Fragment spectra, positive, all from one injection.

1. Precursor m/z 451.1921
57.0343:5[C3H5O+] 61.0291:4 71.9670:3 73.0289:21[C3H5O2+] 85.0290:70[C4H5O2+] 97.0287:18[C5H5O2+] 109.0289:5[C6H5O2+] 115.0391:7[C5H7O3+] 127.0390:31[C6H7O3+] 140.0706:69[C7H10NO2+] 145.0495:63[C6H9O4+] 150.0765:4 163.0604:24[C6H11O5+] 182.0811:100[C9H12NO3+] 206.0812:54[C11H12NO3+] 218.0811:6[C12H12NO3+] 236.0911:9[C12H14NO4+] 248.0917:22[C13H14NO4+] 266.1018:8 284.1123:14[C13H18NO6+] 302.1232:41[C13H20NO7+] 387.7027:3
Call: Likely formula C18H27NO11 ([M+NH4]+, ion C18H31N2O11+). Estimated probability 0.96. It comes off at 3.7 min.

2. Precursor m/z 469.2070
213.0911:3 243.1378:4 271.1322:10[C17H19O3+] 289.1431:21[C17H21O4+] 334.7841:3 423.1425:2 433.1842:3 451.1960:100[C23H31O9+ (loss of H2O)]
Call: Likely formula C23H32O10 ([M+H]+, ion C23H33O10+). Estimated probability 0.88. It comes off at 3.2 min.

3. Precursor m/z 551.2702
107.0860:5[C8H11+] 109.1011:4[C8H13+] 121.1013:7[C9H13+] 133.1013:8[C10H13+] 134.1362:4 149.1327:12[C11H17+] 151.1121:6[C10H15O+] 163.1477:9[C12H19+] 173.1325:19[C13H17+] 191.1430:85[C13H19O+] 209.1536:47[C13H21O2+] 227.1430:9[C16H19O+] 227.1641:100[C13H23O3+] 334.7232:8 334.7610:16 335.2075:5[C16H31O7+] 343.0197:5 401.2031:5 423.1304:6 510.7160:5
Call: Likely formula C25H42O13 ([M+H]+, ion C25H43O13+). Estimated probability 0.95. It comes off at 3.4 min.

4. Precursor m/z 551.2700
59.9578:4 81.0701:5[C6H9+] 82.9148:5 99.0811:5[C6H11O+] 107.0855:7[C8H11+] 133.1014:9[C10H13+] 149.1320:15[C11H17+] 163.1479:10[C12H19+] 173.1323:15[C13H17+] 191.1432:77[C13H19O+] 209.1536:56[C13H21O2+] 227.1638:100[C13H23O3+] 334.7683:12 334.8056:15 492.8185:6
Call: Ion formula C25H43O13+; adduct and structure open. Estimated probability 1.00. It comes off at 1.9 min.

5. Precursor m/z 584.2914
85.0289:2 105.0702:4 119.0857:6[C9H11+] 161.1324:54[C12H17+] 179.1430:31[C12H19O+] 207.1379:20[C13H19O2+] 225.1484:100[C13H21O3+] 243.1595:3
Call: Likely formula C25H42O14 ([M+NH4]+, ion C25H46NO14+). Estimated probability 0.98. It comes off at 3.6 min.

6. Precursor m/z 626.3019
53.0392:2 85.0287:5[C4H5O2+] 105.0702:4[C8H9+] 109.0286:11[C6H5O2+] 119.0855:7[C9H11+] 127.0393:14[C6H7O3+] 147.0439:4 161.1324:61[C12H17+] 169.0495:6[C8H9O4+] 179.1431:40[C12H19O+] 187.0603:12[C8H11O5+] 205.0717:15 207.1380:27[C13H19O2+] 225.1483:100[C13H21O3+] 243.1587:4 249.1133:3 291.7489:2
Call: Best ion formula, uncertain: C27H48NO15+. Estimated probability 0.82. It comes off at 4.1 min.

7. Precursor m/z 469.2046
125.0960:1[C8H13O+] 143.1067:1[C8H15O2+] 144.1098:1 168.1461:1 175.0364:1[C8H8NaO3+] 219.1737:1[C15H23O+] 220.1777:1 229.0671:1 245.0629:1[C8H14NaO7+] 247.1307:1[C13H20NaO3+] 317.0841:14[C11H18NaO9+] 337.0881:2 428.1981:1 451.1962:1 469.2043:100[C21H34NaO10+ (precursor)]
Call: Likely formula C21H34O10 ([M+Na]+, ion C21H34NaO10+). Estimated probability 0.97. It comes off at 4.0 min.
Chance of each structure for C21H34O10 [M+Na]+: 0.21 CC1(C)C2CCC(=COC3OC(COC4OCC(O)C(O)C4O)C(O)C(O)C3O)C1C2; 0.06 CC1(C)C2C=C(COC3OC(COC4OCC(O)(CO)C4O)C(O)C(O)C3O)CC1C2; 0.73 not listed

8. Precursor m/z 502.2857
57.0707:8[C4H9+] 69.0706:26[C5H9+] 83.0861:15[C6H11+] 85.0289:7[C4H5O2+] 125.1327:8[C9H17+] 127.0390:3 143.1430:21[C9H19O+] 145.0496:8[C6H9O4+] 161.1535:100[C9H21O2+] 163.0600:3
Call: Likely formula C21H40O12 ([M+NH4]+, ion C21H44NO12+). Estimated probability 0.99. It comes off at 4.0 min.

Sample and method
Source: Lithospermum caroliniense
Instrument: Orbitrap Fusion
Sample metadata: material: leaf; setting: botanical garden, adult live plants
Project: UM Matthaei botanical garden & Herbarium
